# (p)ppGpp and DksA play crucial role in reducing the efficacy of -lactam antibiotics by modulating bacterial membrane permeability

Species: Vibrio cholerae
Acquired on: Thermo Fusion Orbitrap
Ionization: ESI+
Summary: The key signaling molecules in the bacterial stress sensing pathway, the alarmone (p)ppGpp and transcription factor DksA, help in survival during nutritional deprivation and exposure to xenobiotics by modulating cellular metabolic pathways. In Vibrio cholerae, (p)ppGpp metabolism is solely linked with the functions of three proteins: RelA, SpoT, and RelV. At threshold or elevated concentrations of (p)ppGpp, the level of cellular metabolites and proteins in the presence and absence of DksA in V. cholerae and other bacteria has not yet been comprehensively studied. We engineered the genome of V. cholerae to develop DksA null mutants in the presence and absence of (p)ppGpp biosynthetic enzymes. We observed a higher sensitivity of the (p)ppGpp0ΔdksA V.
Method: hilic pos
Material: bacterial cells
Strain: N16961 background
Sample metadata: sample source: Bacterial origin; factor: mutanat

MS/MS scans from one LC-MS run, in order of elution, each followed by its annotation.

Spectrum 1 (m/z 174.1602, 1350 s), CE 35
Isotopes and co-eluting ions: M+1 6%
52.9203  7%;
52.9583  7%;
58.0654  14% = C3H8N+;
71.0572  7%;
100.0762  100% = C5H10NO+ loss of C3H10N2;
103.0709  8%;
135.9967  8%;
157.1342  14% = C8H17N2O+ loss of NH3;
174.1609  20% = C8H20N3O+ (precursor)
Assignment: Likely formula C8H19N3O ([M+H]+, ion C8H20N3O+). (p = 0.96).
Possible structures for C8H19N3O [M+H]+ (probability): N-[3-(3-aminopropylamino)propyl]acetamide, CC(=O)NCCCNCCCN (0.23); not listed (0.77)

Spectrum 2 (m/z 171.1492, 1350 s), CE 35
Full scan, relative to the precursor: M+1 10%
54.9763  20%;
55.0545  39% = C4H7+;
72.0448  100% = C3H6NO+ loss of C6H13N;
89.0712  46% = C3H9N2O+ loss of C6H10;
112.8962  40%;
129.0615  20%;
159.0621  24%;
171.1498  54% = C9H19N2O+ (precursor)
Assignment: Likely formula C9H18N2O ([M+H]+, ion C9H19N2O+). (p = 0.93).
Possible structures for C9H18N2O [M+H]+ (probability): 3-Cyclohexyl-1,1-dimethylurea, CN(C)C(=O)NC1CCCCC1 (0.25); not listed (0.75)

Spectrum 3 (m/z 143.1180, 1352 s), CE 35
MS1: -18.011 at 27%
59.0607  37% = C2H7N2+ loss of C5H8O;
62.9576  32%;
81.9981  34%;
84.0811  31% = C5H10N+ loss of C2H5NO;
96.0812  37% = C6H10N+ loss of CH5NO;
98.9539  34%;
143.1183  100% = C7H15N2O+ (precursor)
Assignment: Composition C7H15N2O+; not identified further. (p = 0.93)
